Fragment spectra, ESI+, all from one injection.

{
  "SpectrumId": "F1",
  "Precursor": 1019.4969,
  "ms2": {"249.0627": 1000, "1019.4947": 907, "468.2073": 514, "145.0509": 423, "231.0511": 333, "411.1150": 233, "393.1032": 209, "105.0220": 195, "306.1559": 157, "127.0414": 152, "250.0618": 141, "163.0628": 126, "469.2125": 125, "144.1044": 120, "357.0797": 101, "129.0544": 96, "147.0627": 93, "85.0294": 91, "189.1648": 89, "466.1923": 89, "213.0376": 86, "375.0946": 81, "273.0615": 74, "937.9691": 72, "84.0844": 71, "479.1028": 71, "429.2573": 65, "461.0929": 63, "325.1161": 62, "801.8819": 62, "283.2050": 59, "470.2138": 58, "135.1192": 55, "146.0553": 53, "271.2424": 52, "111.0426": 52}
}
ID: Unassigned. tR 5.4 min.

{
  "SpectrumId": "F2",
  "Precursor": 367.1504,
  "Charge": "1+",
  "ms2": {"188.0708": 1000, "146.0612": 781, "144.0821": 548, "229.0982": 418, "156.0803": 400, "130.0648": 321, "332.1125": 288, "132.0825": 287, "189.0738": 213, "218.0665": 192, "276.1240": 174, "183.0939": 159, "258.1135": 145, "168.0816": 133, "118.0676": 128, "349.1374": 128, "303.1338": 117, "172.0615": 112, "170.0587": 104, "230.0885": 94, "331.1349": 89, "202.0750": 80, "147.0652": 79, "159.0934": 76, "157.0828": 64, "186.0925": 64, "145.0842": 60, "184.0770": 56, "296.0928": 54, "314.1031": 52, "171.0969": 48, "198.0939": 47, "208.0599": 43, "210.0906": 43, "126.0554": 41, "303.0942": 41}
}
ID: Level 3: C17H22N2O7 | [M+H]+ | 1-beta-D-Glucopyranosyl-L-tryptophan or isomer | NC(Cc1cn(C2OC(CO)C(O)C(O)C2O)c2ccccc12)C(=O)O. tR 0.9 min.
Fragment ions: 132.0825: C9H10N+; 144.0821: C10H10N+; 146.0612: C9H8NO+; 159.0934: C10H11N2+; 168.0816: C12H10N+; 170.0587: C8H10O4+•; 172.0615: C7H10NO4+; 183.0939: C12H11N2+; 184.0770: C12H10NO+; 186.0925: C12H12NO+; 188.0708: C11H10NO2+; 198.0939: C13H12NO+; 218.0665: C8H12NO6+; 229.0982: C13H13N2O2+; 258.1135: C15H16NO3+; 276.1240: C15H18NO4+ (loss of C2H5NO3); 303.1338: C13H21NO7+•; 314.1031: C17H16NO5+ (loss of 2 H2O + NH3)

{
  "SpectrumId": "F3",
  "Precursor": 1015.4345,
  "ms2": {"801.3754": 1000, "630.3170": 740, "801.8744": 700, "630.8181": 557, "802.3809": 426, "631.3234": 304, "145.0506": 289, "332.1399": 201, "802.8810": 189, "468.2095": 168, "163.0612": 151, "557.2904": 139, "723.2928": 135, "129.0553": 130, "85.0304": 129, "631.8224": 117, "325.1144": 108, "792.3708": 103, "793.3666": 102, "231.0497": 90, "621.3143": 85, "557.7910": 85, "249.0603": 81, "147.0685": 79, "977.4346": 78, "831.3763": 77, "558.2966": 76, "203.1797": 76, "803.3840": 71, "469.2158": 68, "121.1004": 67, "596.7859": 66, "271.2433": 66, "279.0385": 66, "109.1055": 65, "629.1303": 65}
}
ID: Not annotated. tR 5.3 min.

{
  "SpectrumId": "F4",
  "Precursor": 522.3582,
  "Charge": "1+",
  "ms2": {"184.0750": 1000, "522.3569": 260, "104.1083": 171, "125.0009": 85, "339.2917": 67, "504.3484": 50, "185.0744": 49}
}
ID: Fragments are those of a lysophosphatidylcholine. Mass fits LPC 18:1, C26H52NO7P, as [M+H]+. tR 7.2 min.
Fragment ions: 104.1083: C5H14NO+; 125.0009: C2H6O4P+; 184.0750: C5H15NO4P+; 339.2917: C21H39O3+; 504.3484: C26H51NO6P+ (loss of H2O); 522.3569: C26H53NO7P+ (precursor)

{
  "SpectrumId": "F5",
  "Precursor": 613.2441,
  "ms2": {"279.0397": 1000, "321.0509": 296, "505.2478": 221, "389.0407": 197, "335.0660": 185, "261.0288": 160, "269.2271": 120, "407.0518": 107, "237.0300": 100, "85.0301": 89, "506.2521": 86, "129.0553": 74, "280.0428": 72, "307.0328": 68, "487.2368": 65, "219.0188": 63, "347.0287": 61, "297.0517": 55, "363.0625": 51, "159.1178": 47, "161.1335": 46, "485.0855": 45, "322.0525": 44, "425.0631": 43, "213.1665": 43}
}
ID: No confident match or formula. tR 4.7 min.

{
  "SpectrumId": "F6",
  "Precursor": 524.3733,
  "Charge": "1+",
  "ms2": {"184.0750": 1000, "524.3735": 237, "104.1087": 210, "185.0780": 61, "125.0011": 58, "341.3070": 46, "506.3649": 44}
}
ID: Level 3: LPC 18:0 | C26H54NO7P | [M+H]+. tR 7.7 min.
Fragment ions: 104.1087: C5H14NO+; 125.0011: C2H6O4P+; 184.0750: C5H15NO4P+; 341.3070: C21H41O3+; 506.3649: C26H53NO6P+ (loss of H2O); 524.3735: C26H55NO7P+ (precursor)

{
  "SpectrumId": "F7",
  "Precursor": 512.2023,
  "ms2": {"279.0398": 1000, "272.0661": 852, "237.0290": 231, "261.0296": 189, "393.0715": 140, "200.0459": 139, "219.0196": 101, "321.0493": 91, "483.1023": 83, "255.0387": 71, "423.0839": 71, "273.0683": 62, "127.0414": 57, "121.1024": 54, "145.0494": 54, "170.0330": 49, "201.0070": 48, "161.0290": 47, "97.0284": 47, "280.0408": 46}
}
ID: No confident match or formula. tR 4.5 min.

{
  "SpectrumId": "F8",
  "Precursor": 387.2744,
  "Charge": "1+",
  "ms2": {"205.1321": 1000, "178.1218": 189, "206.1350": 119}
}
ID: The ion is C20H36N4NaO2+. Estimated probability 0.98. tR 4.1 min.
Fragment ions: 178.1218: C9H17NNaO+; 205.1321: C10H18N2NaO+

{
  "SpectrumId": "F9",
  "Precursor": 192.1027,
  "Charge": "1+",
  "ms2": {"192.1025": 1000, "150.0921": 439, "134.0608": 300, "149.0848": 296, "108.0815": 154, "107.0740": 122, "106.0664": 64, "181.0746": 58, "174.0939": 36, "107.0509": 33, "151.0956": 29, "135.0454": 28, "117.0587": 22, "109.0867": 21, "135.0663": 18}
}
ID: The ion is C11H14NO2+. Class: Pyridines and derivatives. Estimated probability 1.00. tR 2.7 min.
Fragment ions: 106.0664: C7H8N+ (loss of C4H6O2); 107.0509: C7H7O+ (loss of C4H7NO); 107.0740: C7H9N+•; 108.0815: C7H10N+ (loss of C4H4O2); 134.0608: C8H8NO+ (loss of C3H6O); 135.0454: C8H7O2+ (loss of C3H7N); 149.0848: C9H11NO+•; 150.0921: C9H12NO+ (loss of C2H2O); 192.1025: C11H14NO2+ (precursor)

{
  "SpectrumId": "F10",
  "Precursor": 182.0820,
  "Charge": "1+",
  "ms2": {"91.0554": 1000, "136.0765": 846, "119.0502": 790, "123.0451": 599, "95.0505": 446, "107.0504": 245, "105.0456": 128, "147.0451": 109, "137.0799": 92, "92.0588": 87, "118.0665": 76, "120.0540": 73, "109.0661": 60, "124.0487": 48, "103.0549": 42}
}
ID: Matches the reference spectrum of Tyrosine. Formula C9H11NO3, ion [M+H]+, structure OC(=O)C(N)Cc1ccc(O)cc1. Stereochemistry is not determined. Belongs to Organic acids and derivatives / Carboxylic acids and derivatives. tR 0.3 min.
Fragment ions: 91.0554: C7H7+ benzyl/tropylium; 95.0505: C6H7O+ (piece *c1ccc(O)cc1); 103.0549: C8H7+ (loss of CH5NO3); 107.0504: C7H7O+ hydroxybenzyl; 109.0661: C7H9O+ (piece *Cc1ccc(O)cc1); 118.0665: C8H8N+ (loss of CH2O2 + H2O); 119.0502: C8H7O+ (loss of CH5NO2); 123.0451: C7H7O2+ (loss of C2H5NO); 136.0765: C8H10NO+ tyrosine immonium; 147.0451: C9H7O2+ (loss of H2O + NH3)

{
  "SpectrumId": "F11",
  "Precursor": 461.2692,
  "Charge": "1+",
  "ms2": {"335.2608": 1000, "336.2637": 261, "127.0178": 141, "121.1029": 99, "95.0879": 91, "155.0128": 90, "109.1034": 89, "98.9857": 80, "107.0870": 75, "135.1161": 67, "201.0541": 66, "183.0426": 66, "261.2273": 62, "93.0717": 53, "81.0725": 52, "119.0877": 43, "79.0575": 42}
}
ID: C23H42O7P+; most likely C23H41O7P as [M+H]+. No structure assigned. Class: Glycerophospholipids. Estimated probability 0.99. tR 7.1 min.
Possible structures for C23H41O7P [M+H]+ (probability): 0.44 CCC=CCC=CCC=CCCCCCCCC(=O)OCC(O)COP(=O)(O)OCC; 0.04 CCC=CCC=CCC=CCCCCCCCC(=O)OC(CO)COP(=O)(O)OCC (in silico); 0.52 other
Fragment ions: 98.9857: H4O4P+; 107.0870: C8H11+; 121.1029: C9H13+; 183.0426: C5H12O5P+; 201.0541: C5H14O6P+; 335.2608: C21H35O3+

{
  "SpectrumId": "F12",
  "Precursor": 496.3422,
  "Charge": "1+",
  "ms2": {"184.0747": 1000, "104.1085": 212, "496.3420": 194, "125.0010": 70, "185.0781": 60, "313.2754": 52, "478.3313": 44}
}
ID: Level 3: LPC 16:0 | C24H50NO7P | [M+H]+. Branching and the place of the chain on the backbone are not determined. tR 7.0 min.
Fragment ions: 104.1085: C5H14NO+; 125.0010: C2H6O4P+; 184.0747: C5H15NO4P+; 313.2754: C19H37O3+; 478.3313: C24H49NO6P+ (loss of H2O); 496.3420: C24H51NO7P+ (precursor)

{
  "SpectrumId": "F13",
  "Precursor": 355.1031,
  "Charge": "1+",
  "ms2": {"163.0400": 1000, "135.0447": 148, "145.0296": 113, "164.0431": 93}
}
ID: Neutral formula C16H18O9 ([M+H]+); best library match Chlorogenic Acid, SMILES O=C(C=Cc1ccc(O)c(O)c1)OC1CC(O)(C(=O)O)CC(O)C1O. The isomer Cryptochlorogenic acid (O=C(C=Cc1ccc(O)c(O)c1)OC1C(O)CC(O)(C(=O)O)CC1O) fits about as well. Belongs to Organic oxygen compounds > Organooxygen compounds. tR 2.2 min.
Fragment ions: 135.0447: C8H7O2+; 145.0296: C9H5O2+; 163.0400: C9H7O3+

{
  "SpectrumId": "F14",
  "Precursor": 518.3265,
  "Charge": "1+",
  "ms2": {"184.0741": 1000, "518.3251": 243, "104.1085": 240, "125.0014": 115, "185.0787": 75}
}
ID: Level 3: LPC 18:3 | C26H48NO7P | [M+H]+. tR 6.5 min.
Fragment ions: 104.1085: C5H14NO+; 125.0014: C2H6O4P+; 184.0741: C5H15NO4P+; 518.3251: C26H49NO7P+ (precursor)

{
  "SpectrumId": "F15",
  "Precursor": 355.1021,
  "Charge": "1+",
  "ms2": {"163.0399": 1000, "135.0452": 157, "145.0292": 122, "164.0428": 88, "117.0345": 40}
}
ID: Chlorogenic Acid, C16H18O9, [M+H]+, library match (level 2). SMILES O=C(C=Cc1ccc(O)c(O)c1)OC1CC(O)(C(=O)O)CC(O)C1O Could also be Cryptochlorogenic acid (O=C(C=Cc1ccc(O)c(O)c1)OC1C(O)CC(O)(C(=O)O)CC1O). tR 3.1 min.
Fragment ions: 117.0345: C8H5O+; 135.0452: C8H7O2+; 145.0292: C9H5O2+; 163.0399: C9H7O3+

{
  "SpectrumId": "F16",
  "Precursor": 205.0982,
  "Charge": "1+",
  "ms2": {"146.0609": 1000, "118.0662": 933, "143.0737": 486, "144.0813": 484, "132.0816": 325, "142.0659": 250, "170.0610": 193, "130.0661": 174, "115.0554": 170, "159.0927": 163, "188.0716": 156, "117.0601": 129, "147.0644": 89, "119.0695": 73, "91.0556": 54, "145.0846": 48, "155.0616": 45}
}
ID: Putatively Tryptophan (C11H12N2O2, [M+H]+): NC(Cc1c[nH]c2ccccc12)C(=O)O. (Indoles and derivatives). tR 0.9 min.
Fragment ions: 91.0556: C7H7+; 115.0554: C9H7+ (loss of C2H6N2O2); 118.0662: C8H8N+ (piece *c1c[nH]c2ccccc12); 130.0661: C9H8N+ indolylmethyl (quinolinium); 132.0816: C9H10N+ (piece *Cc1c[nH]c2ccccc12); 142.0659: C10H8N+ (loss of CH5NO2); 143.0737: C10H9N+•; 144.0813: C10H10N+ (loss of CH3NO2); 146.0609: C9H8NO+ (loss of C2H5NO); 159.0927: C10H11N2+ tryptophan immonium; 170.0610: C11H8NO+ (loss of H2O + NH3); 188.0716: C11H10NO2+ (loss of NH3)

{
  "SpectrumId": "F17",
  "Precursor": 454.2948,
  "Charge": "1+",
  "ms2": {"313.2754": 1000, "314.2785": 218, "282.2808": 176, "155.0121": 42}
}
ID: LPE 16:0, C21H44NO7P, [M+H]+; lysophosphatidylethanolamine by its class-specific fragments. Branching and the place of the chain on the backbone are not determined. tR 7.0 min.
Fragment ions: 155.0121: C3H8O5P+; 282.2808: C18H36NO+; 313.2754: C19H37O3+

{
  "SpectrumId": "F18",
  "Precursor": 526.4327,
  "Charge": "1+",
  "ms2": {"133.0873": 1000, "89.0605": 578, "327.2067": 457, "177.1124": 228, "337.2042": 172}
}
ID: C27H60NO8+; most likely C27H56O8 as [M+NH4]+. No structure assigned. Class: Organooxygen compounds. Estimated probability 0.98. tR 8.2 min.
Possible structures for C27H56O8 [M+NH4]+ (probability): 0.19 CCCCCCCCCCCCCOCCOCCOCCOCCOCCOCCOCCO; 0.10 CCCCCCCCCCCC(C)OCCOCCOCCOCCOCCOCCOCCO (in silico); 0.71 other

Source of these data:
Source given for the study: food metagenome
MS platform: maXis
Setting: food
Material: bell pepper, orange
Method: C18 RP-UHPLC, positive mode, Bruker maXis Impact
Extract: ethanol
Food type: Pepper_sweet_red_raw
Study: GFOP - Food subset - Ion Identity Networking
